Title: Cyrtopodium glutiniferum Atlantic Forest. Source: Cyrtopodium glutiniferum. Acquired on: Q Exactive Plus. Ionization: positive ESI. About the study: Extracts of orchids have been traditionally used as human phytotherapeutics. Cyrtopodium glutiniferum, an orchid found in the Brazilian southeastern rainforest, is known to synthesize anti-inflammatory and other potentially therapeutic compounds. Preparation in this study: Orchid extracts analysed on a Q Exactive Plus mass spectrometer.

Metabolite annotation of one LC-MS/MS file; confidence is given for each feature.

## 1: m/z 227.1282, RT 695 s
m/z: 67.0552; Int: 112 C5H7+,
m/z: 81.0708; Int: 119 C6H9+,
m/z: 95.0501; Int: 124 C6H7O+,
m/z: 99.0449; Int: 118 C5H7O2+,
m/z: 100.1128; Int: 558,
m/z: 107.0499; Int: 208 C7H7O+,
m/z: 121.1019; Int: 155 C9H13+,
m/z: 131.0862; Int: 119 C10H11+ (loss of C2H8O4),
m/z: 145.1016; Int: 225 C11H13+ (loss of CH6O4),
m/z: 155.0861; Int: 307 C12H11+ (loss of H8O4),
m/z: 163.1125; Int: 155 C11H15O+ (loss of CH2O2 + H2O),
m/z: 167.0710; Int: 115 C9H11O3+ (loss of C3H8O),
m/z: 173.0968; Int: 488 C12H13O+ (loss of 3 H2O),
m/z: 191.1072; Int: 1000 C12H15O2+ (loss of 2 H2O),
m/z: 192.1107; Int: 256,
m/z: 209.1179; Int: 197 C12H17O3+ (loss of H2O),
m/z: 209.1668; Int: 148,
m/z: 227.1255; Int: 247
Call: C12H19O4+; most likely C12H18O4 as [M+H]+. No structure assigned. Estimated probability 0.94.

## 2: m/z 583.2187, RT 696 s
m/z: 90.0556; Int: 93,
m/z: 103.0549; Int: 100 C8H7+,
m/z: 105.0705; Int: 305 C8H9+,
m/z: 107.0497; Int: 299 C7H7O+,
m/z: 123.0442; Int: 101 C7H7O2+,
m/z: 131.0497; Int: 559 C9H7O+,
m/z: 133.0650; Int: 269 C9H9O+,
m/z: 137.0606; Int: 337 C8H9O2+,
m/z: 151.0395; Int: 182 C8H7O3+,
m/z: 153.0547; Int: 168 C8H9O3+,
m/z: 161.0602; Int: 1000 C10H9O2+,
m/z: 163.0756; Int: 209 C10H11O2+,
m/z: 167.0711; Int: 87 C9H11O3+,
m/z: 179.0703; Int: 232 C10H11O3+,
m/z: 181.0491; Int: 89,
m/z: 243.1026; Int: 295 C15H15O3+,
m/z: 337.1082; Int: 96 C20H17O5+,
m/z: 339.1233; Int: 86
Call: Composition C31H35O11+; not identified further. Estimated probability 0.93.

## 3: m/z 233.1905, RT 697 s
m/z: 71.0500; Int: 99 C4H7O+,
m/z: 93.0707; Int: 140 C7H9+,
m/z: 95.0864; Int: 74 C7H11+,
m/z: 105.0706; Int: 417 C8H9+,
m/z: 107.0862; Int: 118 C8H11+,
m/z: 109.1020; Int: 70 C8H13+,
m/z: 119.0862; Int: 279 C9H11+,
m/z: 131.0861; Int: 81 C10H11+,
m/z: 135.1173; Int: 98 C10H15+ (loss of C6H10O),
m/z: 145.1017; Int: 98 C11H13+ (loss of C5H12O),
m/z: 147.1173; Int: 1000 C11H15+ (loss of C5H10O),
m/z: 148.1206; Int: 176,
m/z: 159.1173; Int: 94 C12H15+ (loss of C4H10O),
m/z: 161.1332; Int: 64 C12H17+ (loss of C4H8O),
m/z: 173.1330; Int: 124 C13H17+ (loss of C3H8O),
m/z: 215.0681; Int: 83,
m/z: 215.1804; Int: 142 C16H23+ (loss of H2O),
m/z: 233.1909; Int: 321 precursor
Call: Composition C16H25O+; not identified further. Estimated probability 1.00.

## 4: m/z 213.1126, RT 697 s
m/z: 67.0551; Int: 298 C5H7+,
m/z: 69.0708; Int: 257 C5H9+,
m/z: 71.0500; Int: 521 C4H7O+,
m/z: 79.0550; Int: 259 C6H7+,
m/z: 81.0707; Int: 642 C6H9+,
m/z: 83.0863; Int: 222 C6H11+,
m/z: 88.0765; Int: 644,
m/z: 93.0707; Int: 581 C7H9+,
m/z: 95.0863; Int: 240 C7H11+,
m/z: 97.0656; Int: 263 C6H9O+,
m/z: 107.0863; Int: 367 C8H11+,
m/z: 109.1019; Int: 900 C8H13+,
m/z: 121.1018; Int: 774 C9H13+ (loss of C2H4O4),
m/z: 131.0862; Int: 437 C10H11+ (loss of CH6O4),
m/z: 149.0966; Int: 1000 C10H13O+ (loss of CH2O2 + H2O),
m/z: 177.1644; Int: 294,
m/z: 195.1751; Int: 399,
m/z: 213.1119; Int: 894 precursor
Call: Composition C11H17O4+; not identified further. Estimated probability 0.99.

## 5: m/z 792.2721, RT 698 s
m/z: 97.0291; Int: 30,
m/z: 107.0498; Int: 121 C7H7O+,
m/z: 109.0292; Int: 32,
m/z: 121.0290; Int: 1000 C7H5O2+,
m/z: 122.0323; Int: 63,
m/z: 139.0394; Int: 131 C7H7O3+,
m/z: 265.0708; Int: 98,
m/z: 283.0821; Int: 291 C13H15O7+,
m/z: 284.0853; Int: 42,
m/z: 445.1360; Int: 62 C19H25O12+
Call: C37H46NO18+; most likely C37H42O18 as [M+NH4]+. No structure assigned. Estimated probability 0.97.

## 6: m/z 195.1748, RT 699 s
m/z: 67.0551; Int: 527 C5H7+,
m/z: 69.0707; Int: 323 C5H9+,
m/z: 71.0500; Int: 528 C4H7O+,
m/z: 79.0551; Int: 469 C6H7+,
m/z: 81.0707; Int: 658 C6H9+,
m/z: 89.0605; Int: 335,
m/z: 93.0707; Int: 667 C7H9+,
m/z: 97.0656; Int: 718 C6H9O+ (loss of C7H14),
m/z: 107.0499; Int: 861,
m/z: 107.0862; Int: 380 C8H11+ (loss of C5H12O),
m/z: 109.1019; Int: 1000 C8H13+ (loss of C5H10O),
m/z: 121.1017; Int: 505 C9H13+ (loss of C4H10O),
m/z: 131.0862; Int: 312,
m/z: 135.0811; Int: 338,
m/z: 135.1173; Int: 320 C10H15+ (loss of C3H8O),
m/z: 149.0970; Int: 312,
m/z: 154.0629; Int: 325,
m/z: 163.0759; Int: 369
Call: Composition C13H23O+; not identified further. Estimated probability 1.00.

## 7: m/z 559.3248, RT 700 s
m/z: 83.0612; Int: 173 C4H7N2+,
m/z: 84.0451; Int: 243 C4H6NO+,
m/z: 86.0972; Int: 1000 C5H12N+,
m/z: 101.0716; Int: 92 C4H9N2O+,
m/z: 129.0664; Int: 420 C5H9N2O2+,
m/z: 169.1343; Int: 113 C9H17N2O+,
m/z: 188.0712; Int: 297 C11H10NO2+,
m/z: 196.1452; Int: 392 C10H18N3O+,
m/z: 197.1294; Int: 272 C10H17N2O2+,
m/z: 205.0978; Int: 300 C11H13N2O2+,
m/z: 214.1556; Int: 397 C10H20N3O2+,
m/z: 224.1402; Int: 138 C11H18N3O2+,
m/z: 242.1508; Int: 253 C11H20N3O3+,
m/z: 318.1826; Int: 252 C17H24N3O3+,
m/z: 355.2351; Int: 235 C17H31N4O4+,
m/z: 541.3146; Int: 157,
m/z: 542.3128; Int: 80,
m/z: 559.3257; Int: 394 precursor
Call: C28H43N6O6+; most likely C28H42N6O6 as [M+H]+. No structure assigned. Estimated probability 0.99.

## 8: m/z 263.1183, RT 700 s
m/z: 91.0549; Int: 7 C7H7+,
m/z: 107.0498; Int: 18 C7H7O+,
m/z: 120.0450; Int: 22 C7H6NO+,
m/z: 121.0655; Int: 35 C8H9O+,
m/z: 138.0915; Int: 10,
m/z: 144.0813; Int: 139 C10H10N+,
m/z: 145.0853; Int: 16,
m/z: 146.0604; Int: 49 C9H8NO+,
m/z: 147.0638; Int: 8,
m/z: 169.0768; Int: 15 C11H9N2+ (loss of C6H6O),
m/z: 205.1337; Int: 8,
m/z: 222.0923; Int: 9 C15H12NO+ (loss of C2H3N),
m/z: 222.1497; Int: 13,
m/z: 233.0819; Int: 26,
m/z: 246.0922; Int: 15 C17H12NO+ (loss of NH3),
m/z: 248.0951; Int: 42 C16H12N2O+•,
m/z: 249.0982; Int: 8,
m/z: 263.1188; Int: 1000 precursor
Call: C17H15N2O+; most likely C17H14N2O as [M+H]+. No structure assigned. Estimated probability 0.94.
Ranked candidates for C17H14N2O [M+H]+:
  2-(4,9-dihydro-3H-pyrido[3,4-b]indol-1-yl)phenol, Oc1ccccc1C1=NCCc2c1[nH]c1ccccc21: 18%
  Oc1ccc(C2=NCCc3c2[nH]c2ccccc32)cc1 (in silico): 9%
  something else: 73%

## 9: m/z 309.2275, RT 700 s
m/z: 57.0344; Int: 69 C3H5O+,
m/z: 59.0501; Int: 1000 C3H7O+,
m/z: 60.0536; Int: 40,
m/z: 79.0550; Int: 60 C6H7+,
m/z: 81.0707; Int: 134 C6H9+,
m/z: 93.0705; Int: 53 C7H9+,
m/z: 95.0863; Int: 40,
m/z: 99.0812; Int: 49 C6H11O+,
m/z: 107.0860; Int: 42 C8H11+,
m/z: 109.0655; Int: 72 C7H9O+,
m/z: 117.0917; Int: 274 C6H13O2+,
m/z: 121.1019; Int: 40,
m/z: 123.0811; Int: 46 C8H11O+,
m/z: 175.1336; Int: 78 C9H19O3+,
m/z: 221.1155; Int: 76,
m/z: 249.1116; Int: 42,
m/z: 273.1860; Int: 61,
m/z: 291.1961; Int: 114
Call: C15H33O6+; most likely C15H32O6 as [M+H]+. No structure assigned. Estimated probability 0.99.
Ranked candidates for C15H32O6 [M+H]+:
  PPG (5), CC(O)COC(C)COC(C)COC(C)COC(C)CO: 18%
  something else: 82%

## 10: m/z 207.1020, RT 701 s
m/z: 84.9605; Int: 147,
m/z: 91.0550; Int: 80 C7H7+,
m/z: 119.0499; Int: 81 C8H7O+ (loss of C4H8O2),
m/z: 120.9815; Int: 67,
m/z: 121.0654; Int: 103 C8H9O+ (loss of C4H6O2),
m/z: 133.0654; Int: 82 C9H9O+ (loss of C3H6O2),
m/z: 143.9974; Int: 68,
m/z: 147.0446; Int: 82 C9H7O2+ (loss of C3H8O),
m/z: 151.0760; Int: 88 C9H11O2+ (loss of C3H4O),
m/z: 161.0602; Int: 255 C10H9O2+ (loss of C2H6O),
m/z: 164.0475; Int: 80,
m/z: 175.0760; Int: 71 C11H11O2+ (loss of CH4O),
m/z: 176.0838; Int: 1000 C11H12O2+•,
m/z: 177.0553; Int: 70 C10H9O3+ (loss of C2H6),
m/z: 177.0876; Int: 195,
m/z: 179.0707; Int: 96 C10H11O3+ (loss of C2H4),
m/z: 192.0786; Int: 118 C11H12O3+•,
m/z: 207.1012; Int: 490 precursor
Call: Composition C12H15O3+; not identified further. Estimated probability 1.00.

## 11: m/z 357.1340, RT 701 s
m/z: 73.0290; Int: 69 C3H5O2+,
m/z: 91.0547; Int: 112 C7H7+,
m/z: 131.0493; Int: 105 C9H7O+,
m/z: 137.0602; Int: 1000 C8H9O2+,
m/z: 151.0395; Int: 234 C8H7O3+,
m/z: 163.0755; Int: 85 C10H11O2+,
m/z: 187.0757; Int: 98 C12H11O2+,
m/z: 207.0658; Int: 398 C11H11O4+,
m/z: 215.0714; Int: 181 C13H11O3+,
m/z: 221.1535; Int: 78,
m/z: 289.0860; Int: 101,
m/z: 307.0964; Int: 76,
m/z: 321.1128; Int: 289,
m/z: 322.1161; Int: 77,
m/z: 339.1237; Int: 304 C20H19O5+ (loss of H2O),
m/z: 340.1273; Int: 86,
m/z: 340.2119; Int: 77,
m/z: 357.1332; Int: 432 precursor
Call: C20H21O6+; most likely C20H20O6 as [M+H]+. No structure assigned. Estimated probability 0.96.

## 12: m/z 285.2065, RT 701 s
m/z: 67.0551; Int: 570 C5H7+,
m/z: 79.0549; Int: 258 C6H7+,
m/z: 81.0707; Int: 1000 C6H9+,
m/z: 85.0655; Int: 421 C5H9O+,
m/z: 87.0447; Int: 278 C4H7O2+,
m/z: 91.0550; Int: 171 C7H7+,
m/z: 93.0707; Int: 246 C7H9+,
m/z: 95.0862; Int: 892 C7H11+,
m/z: 107.0863; Int: 174 C8H11+,
m/z: 109.1017; Int: 436 C8H13+,
m/z: 115.0400; Int: 187 C5H7O3+,
m/z: 121.1018; Int: 292 C9H13+,
m/z: 123.1175; Int: 248 C9H15+,
m/z: 133.1019; Int: 204 C10H13+,
m/z: 147.1173; Int: 179 C11H15+,
m/z: 203.1801; Int: 361 C15H23+ (loss of CH6O4),
m/z: 267.1959; Int: 399 C16H27O3+ (loss of H2O),
m/z: 285.2051; Int: 245 precursor
Call: Composition C16H29O4+; not identified further. Estimated probability 0.99.

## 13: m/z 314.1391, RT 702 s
m/z: 91.0549; Int: 83 C7H7+,
m/z: 119.0497; Int: 158 C8H7O+,
m/z: 121.0652; Int: 49 C8H9O+,
m/z: 137.0602; Int: 132 C8H9O2+,
m/z: 147.0445; Int: 1000 C9H7O2+,
m/z: 148.0479; Int: 118,
m/z: 151.0759; Int: 60 C9H11O2+,
m/z: 163.0760; Int: 51 C10H11O2+,
m/z: 165.0555; Int: 88 C9H9O3+,
m/z: 177.0554; Int: 55 C10H9O3+,
m/z: 202.0742; Int: 36,
m/z: 228.0661; Int: 51 C13H10NO3+ (loss of C5H10O),
m/z: 258.0649; Int: 95,
m/z: 273.0878; Int: 353,
m/z: 283.0969; Int: 36,
m/z: 314.1390; Int: 90 precursor
Call: Composition C18H20NO4+; not identified further. Estimated probability 0.99.

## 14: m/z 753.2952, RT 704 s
m/z: 137.0609; Int: 14 C8H9O2+,
m/z: 203.0541; Int: 17 C6H12NaO6+,
m/z: 321.0966; Int: 18 C14H18NaO7+,
m/z: 375.1793; Int: 15 C19H28NaO6+,
m/z: 437.1820; Int: 46 C22H29O9+,
m/z: 438.1854; Int: 12,
m/z: 473.1808; Int: 14 C23H30NaO9+,
m/z: 529.2424; Int: 216 C27H38NaO9+,
m/z: 530.2441; Int: 70,
m/z: 544.2236; Int: 12,
m/z: 546.0674; Int: 11,
m/z: 550.3410; Int: 10,
m/z: 591.2433; Int: 179 C28H40NaO12+,
m/z: 592.2516; Int: 53 C28H41NaO12+•,
m/z: 599.2350; Int: 11,
m/z: 639.7385; Int: 11,
m/z: 719.2407; Int: 13,
m/z: 753.2972; Int: 1000 precursor
Call: C34H50NaO17+; most likely C34H50O17 as [M+Na]+. No structure assigned. Estimated probability 0.96.

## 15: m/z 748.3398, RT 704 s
m/z: 85.0290; Int: 32,
m/z: 97.0655; Int: 31,
m/z: 107.0496; Int: 35,
m/z: 137.0602; Int: 1000 C8H9O2+,
m/z: 138.0632; Int: 31,
m/z: 147.1171; Int: 34,
m/z: 165.1276; Int: 76 C11H17O+,
m/z: 175.0760; Int: 301 C11H11O2+,
m/z: 217.1233; Int: 62 C14H17O2+,
m/z: 233.1173; Int: 37,
m/z: 275.1289; Int: 88 C16H19O4+,
m/z: 293.1388; Int: 248,
m/z: 379.1765; Int: 128 C20H27O7+,
m/z: 389.1965; Int: 69,
m/z: 397.1869; Int: 35,
m/z: 415.1953; Int: 102,
m/z: 719.3264; Int: 30
Call: C34H54NO17+; most likely C34H50O17 as [M+NH4]+. No structure assigned. Another ion of the same compound would help confirm this. Estimated probability 0.90.

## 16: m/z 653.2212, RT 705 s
m/z: 205.0477; Int: 1000 C9H10NaO4+,
m/z: 206.0511; Int: 107,
m/z: 653.2221; Int: 652 precursor
Call: C32H38NaO13+; most likely C32H38O13 as [M+Na]+. No structure assigned. Estimated probability 0.97.

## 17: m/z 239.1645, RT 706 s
m/z: 67.0551; Int: 303 C5H7+,
m/z: 69.0707; Int: 191 C5H9+,
m/z: 81.0707; Int: 294 C6H9+,
m/z: 83.0500; Int: 146 C5H7O+,
m/z: 91.0549; Int: 175 C7H7+,
m/z: 93.0706; Int: 242 C7H9+,
m/z: 95.0863; Int: 1000 C7H11+,
m/z: 101.0604; Int: 322 C5H9O2+,
m/z: 105.0705; Int: 142 C8H9+,
m/z: 109.1019; Int: 184 C8H13+,
m/z: 111.0446; Int: 205 C6H7O2+,
m/z: 119.0861; Int: 265 C9H11+,
m/z: 129.0552; Int: 169 C6H9O3+,
m/z: 133.1018; Int: 195 C10H13+,
m/z: 175.1488; Int: 297 C13H19+ (loss of CH2O2 + H2O),
m/z: 203.1434; Int: 179 C14H19O+ (loss of 2 H2O),
m/z: 221.1540; Int: 227 C14H21O2+ (loss of H2O),
m/z: 239.1652; Int: 169 precursor
Call: Composition C14H23O3+; not identified further. Estimated probability 1.00.

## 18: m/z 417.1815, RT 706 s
m/z: 107.0498; Int: 1000 C7H7O+,
m/z: 108.0532; Int: 68,
m/z: 130.0657; Int: 287 C9H8N+,
m/z: 144.0812; Int: 45 C10H10N+,
m/z: 146.0605; Int: 169 C9H8NO+,
m/z: 188.0712; Int: 530 C11H10NO2+,
m/z: 189.0752; Int: 59,
m/z: 234.0920; Int: 94 C16H12NO+,
m/z: 294.1134; Int: 405 C18H16NO3+,
m/z: 295.1166; Int: 83,
m/z: 311.1398; Int: 232 C18H19N2O3+,
m/z: 312.1433; Int: 53,
m/z: 400.1559; Int: 265 C25H22NO4+ (loss of NH3),
m/z: 401.1590; Int: 83,
m/z: 417.1822; Int: 74 precursor
Call: C25H25N2O4+; most likely C25H24N2O4 as [M+H]+. No structure assigned. Estimated probability 0.98.

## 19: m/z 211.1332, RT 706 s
m/z: 85.0656; Int: 20,
m/z: 95.0499; Int: 19,
m/z: 105.0342; Int: 91 C7H5O+,
m/z: 111.0447; Int: 30 C6H7O2+,
m/z: 124.0523; Int: 52,
m/z: 125.0604; Int: 95 C7H9O2+ (loss of C5H10O),
m/z: 149.0602; Int: 97 C9H9O2+ (loss of C3H10O),
m/z: 167.1071; Int: 627 C10H15O2+ (loss of C2H4O),
m/z: 168.1105; Int: 92,
m/z: 193.1229; Int: 96 C12H17O2+ (loss of H2O),
m/z: 211.1334; Int: 1000 precursor
Call: Composition C12H19O3+; not identified further. Estimated probability 1.00.

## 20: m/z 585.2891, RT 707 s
m/z: 86.0973; Int: 11,
m/z: 137.0608; Int: 21 C8H9O2+,
m/z: 201.0378; Int: 45 C6H10NaO6+,
m/z: 203.0532; Int: 255 C6H12NaO6+,
m/z: 204.0578; Int: 9,
m/z: 243.1032; Int: 9,
m/z: 405.2257; Int: 80 C21H34NaO6+,
m/z: 406.2294; Int: 12,
m/z: 407.2414; Int: 50,
m/z: 408.2458; Int: 12,
m/z: 563.7712; Int: 8,
m/z: 585.2907; Int: 1000 precursor
Call: C27H46NaO12+; most likely C27H46O12 as [M+Na]+. No structure assigned. Estimated probability 0.96.

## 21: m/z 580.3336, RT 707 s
m/z: 67.0551; Int: 128 C5H7+,
m/z: 81.0707; Int: 336 C6H9+,
m/z: 93.0706; Int: 601 C7H9+,
m/z: 95.0863; Int: 369 C7H11+,
m/z: 105.0705; Int: 370 C8H9+,
m/z: 107.0863; Int: 393 C8H11+,
m/z: 109.1019; Int: 660 C8H13+,
m/z: 119.0862; Int: 387 C9H11+,
m/z: 121.1018; Int: 319 C9H13+,
m/z: 133.1022; Int: 245 C10H13+,
m/z: 135.1175; Int: 293 C10H15+,
m/z: 147.1174; Int: 443 C11H15+,
m/z: 159.0423; Int: 726,
m/z: 161.1326; Int: 149 C12H17+,
m/z: 203.1802; Int: 1000 C15H23+,
m/z: 204.1838; Int: 148,
m/z: 221.1910; Int: 155 C15H25O+,
m/z: 384.1567; Int: 179
Call: C27H50NO12+; most likely C27H46O12 as [M+NH4]+. No structure assigned. Estimated probability 0.96.

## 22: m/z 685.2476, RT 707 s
m/z: 107.0499; Int: 98 C7H7O+,
m/z: 121.0655; Int: 30 C8H9O+,
m/z: 137.0598; Int: 53 C8H9O2+,
m/z: 159.0422; Int: 73 C8H8NaO2+,
m/z: 189.0531; Int: 33 C9H10NaO3+,
m/z: 205.0479; Int: 562 C9H10NaO4+,
m/z: 206.0515; Int: 45,
m/z: 218.0552; Int: 116 C10H11NaO4+•,
m/z: 232.0713; Int: 192 C11H13NaO4+•,
m/z: 233.0757; Int: 18,
m/z: 245.0797; Int: 44 C12H14NaO4+,
m/z: 245.1178; Int: 18,
m/z: 249.0737; Int: 78 C11H14NaO5+,
m/z: 445.1498; Int: 124 C21H26NaO9+,
m/z: 446.1530; Int: 30,
m/z: 459.1636; Int: 176,
m/z: 460.1683; Int: 36,
m/z: 685.2491; Int: 1000 precursor
Call: C33H42NaO14+; most likely C33H42O14 as [M+Na]+. No structure assigned. Estimated probability 0.98.

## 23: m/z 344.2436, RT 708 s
m/z: 69.0707; Int: 328 C5H9+,
m/z: 81.0707; Int: 604 C6H9+,
m/z: 89.0606; Int: 732,
m/z: 93.0704; Int: 383 C7H9+,
m/z: 95.0863; Int: 680 C7H11+,
m/z: 97.0655; Int: 343 C6H9O+,
m/z: 105.0705; Int: 302 C8H9+,
m/z: 120.0660; Int: 420 C4H10NO3+,
m/z: 123.0808; Int: 342 C8H11O+,
m/z: 127.0761; Int: 308 C7H11O2+,
m/z: 133.0867; Int: 523,
m/z: 137.0601; Int: 1000 C8H9O2+,
m/z: 291.1969; Int: 649 C18H27O3+ (loss of 2 H2O + NH3),
m/z: 309.2072; Int: 374 C18H29O4+ (loss of H2O + NH3),
m/z: 313.1078; Int: 672,
m/z: 326.2360; Int: 474,
m/z: 327.1978; Int: 477,
m/z: 344.2439; Int: 722 precursor
Call: Best ion formula, uncertain: C18H34NO5+. Estimated probability 0.84.

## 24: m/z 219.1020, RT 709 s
m/z: 91.0549; Int: 53 C7H7+,
m/z: 129.0705; Int: 213 C10H9+ (loss of C3H6O3),
m/z: 131.0862; Int: 284 C10H11+ (loss of C3H4O3),
m/z: 141.0703; Int: 182 C11H9+ (loss of C2H6O3),
m/z: 157.0653; Int: 165 C11H9O+ (loss of C2H6O2),
m/z: 158.0731; Int: 118 C11H10O+•,
m/z: 159.0810; Int: 238 C11H11O+ (loss of C2H4O2),
m/z: 169.0652; Int: 110 C12H9O+ (loss of CH6O2),
m/z: 170.0722; Int: 60,
m/z: 174.0682; Int: 494 C11H10O2+•,
m/z: 175.0740; Int: 127,
m/z: 186.0679; Int: 121 C12H10O2+•,
m/z: 189.0916; Int: 788 C12H13O2+ (loss of CH2O),
m/z: 190.0951; Int: 164,
m/z: 191.1075; Int: 57 C12H15O2+ (loss of CO),
m/z: 201.0916; Int: 351 C13H13O2+ (loss of H2O),
m/z: 202.0954; Int: 67,
m/z: 219.1022; Int: 1000 precursor
Call: Composition C13H15O3+; not identified further. Estimated probability 1.00.

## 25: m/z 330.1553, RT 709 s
m/z: 69.0344; Int: 335 C4H5O+,
m/z: 73.0291; Int: 68 C3H5O2+,
m/z: 81.0343; Int: 439 C5H5O+,
m/z: 85.0292; Int: 312 C4H5O2+,
m/z: 97.0291; Int: 222 C5H5O2+,
m/z: 98.9849; Int: 458,
m/z: 99.0447; Int: 122 C5H7O2+,
m/z: 103.0396; Int: 83 C4H7O3+,
m/z: 107.0498; Int: 260 C7H7O+,
m/z: 108.0450; Int: 121,
m/z: 109.0291; Int: 595 C6H5O2+,
m/z: 127.0396; Int: 522 C6H7O3+,
m/z: 145.0495; Int: 149 C6H9O4+,
m/z: 176.9895; Int: 58,
m/z: 187.0607; Int: 1000 C8H11O5+,
m/z: 188.0638; Int: 90,
m/z: 205.0713; Int: 511 C8H13O6+,
m/z: 206.0742; Int: 57
Call: C15H24NO7+; most likely C15H20O7 as [M+NH4]+. No structure assigned. Estimated probability 0.99.

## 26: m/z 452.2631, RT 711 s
m/z: 69.0342; Int: 24 C4H5O+,
m/z: 84.0816; Int: 325 C5H10N+,
m/z: 85.0848; Int: 21,
m/z: 107.0499; Int: 55 C7H7O+,
m/z: 144.1022; Int: 86 C7H14NO2+,
m/z: 150.0680; Int: 20,
m/z: 165.0913; Int: 21 C10H13O2+,
m/z: 275.1180; Int: 60,
m/z: 288.1449; Int: 56 C13H22NO6+,
m/z: 351.2150; Int: 141,
m/z: 352.2192; Int: 33,
m/z: 369.2256; Int: 116,
m/z: 370.2284; Int: 22,
m/z: 408.2741; Int: 18 C21H39NNaO5+ (loss of CO2),
m/z: 412.1506; Int: 41,
m/z: 434.2549; Int: 31 C22H37NNaO6+ (loss of H2O),
m/z: 435.2546; Int: 17,
m/z: 452.2662; Int: 1000 precursor
Call: Composition C22H39NNaO7+; not identified further. Another ion of the same compound would help confirm this. Estimated probability 0.98.

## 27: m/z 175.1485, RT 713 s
m/z: 67.0551; Int: 101 C5H7+,
m/z: 69.0708; Int: 67 C5H9+,
m/z: 74.0609; Int: 59,
m/z: 79.0551; Int: 94 C6H7+ (loss of C7H12),
m/z: 81.0707; Int: 228 C6H9+ (loss of C7H10),
m/z: 91.0550; Int: 304 C7H7+ (loss of C6H12),
m/z: 93.0707; Int: 173 C7H9+ (loss of C6H10),
m/z: 95.0863; Int: 180 C7H11+ (loss of C6H8),
m/z: 105.0706; Int: 225 C8H9+ (loss of C5H10),
m/z: 107.0863; Int: 99 C8H11+ (loss of C5H8),
m/z: 119.0862; Int: 498 C9H11+ (loss of C4H8),
m/z: 120.0894; Int: 76,
m/z: 133.1017; Int: 438 C10H13+ (loss of C3H6),
m/z: 134.1049; Int: 80,
m/z: 147.1173; Int: 187 C11H15+ (loss of C2H4),
m/z: 148.0760; Int: 56,
m/z: 158.0818; Int: 104,
m/z: 175.1487; Int: 1000 precursor
Call: Composition C13H19+; not identified further. Estimated probability 1.00.

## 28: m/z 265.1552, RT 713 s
m/z: 81.0707; Int: 73 C6H9+,
m/z: 91.0549; Int: 37 C7H7+,
m/z: 93.0707; Int: 64 C7H9+,
m/z: 95.0863; Int: 66 C7H11+,
m/z: 107.0864; Int: 63 C8H11+,
m/z: 109.1019; Int: 60 C8H13+,
m/z: 119.0862; Int: 45 C9H11+,
m/z: 121.1020; Int: 49 C9H13+,
m/z: 130.0658; Int: 406 C9H8N+,
m/z: 131.0688; Int: 56,
m/z: 159.0922; Int: 42 C10H11N2+,
m/z: 205.0978; Int: 46 C11H13N2O2+ (loss of C3H8O),
m/z: 220.1338; Int: 39 C13H18NO2+ (loss of CH3NO),
m/z: 223.1085; Int: 85 C11H15N2O3+ (loss of C3H6),
m/z: 232.1214; Int: 94 C13H16N2O2+•,
m/z: 247.1461; Int: 226 C14H19N2O2+ (loss of H2O),
m/z: 247.1708; Int: 49,
m/z: 265.1560; Int: 1000 precursor
Call: Composition C14H21N2O3+; not identified further. Estimated probability 0.98.

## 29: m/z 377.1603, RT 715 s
m/z: 81.0706; Int: 107 C6H9+,
m/z: 95.0501; Int: 106 C6H7O+,
m/z: 103.0549; Int: 114 C8H7+,
m/z: 107.0498; Int: 132 C7H7O+,
m/z: 117.0704; Int: 157 C9H9+,
m/z: 123.0445; Int: 123 C7H7O2+,
m/z: 131.0496; Int: 284 C9H7O+,
m/z: 137.0602; Int: 323 C8H9O2+,
m/z: 145.0653; Int: 375 C10H9O+,
m/z: 155.0711; Int: 105 C8H11O3+,
m/z: 163.0757; Int: 144 C10H11O2+,
m/z: 167.0709; Int: 218 C9H11O3+,
m/z: 177.0914; Int: 127 C11H13O2+,
m/z: 181.0500; Int: 523 C9H9O4+,
m/z: 205.0862; Int: 220 C12H13O3+,
m/z: 359.1501; Int: 1000 C20H23O6+ (loss of H2O),
m/z: 360.1542; Int: 275,
m/z: 377.1577; Int: 194 precursor
Call: C20H25O7+; most likely C20H24O7 as [M+H]+. No structure assigned. Estimated probability 0.97.
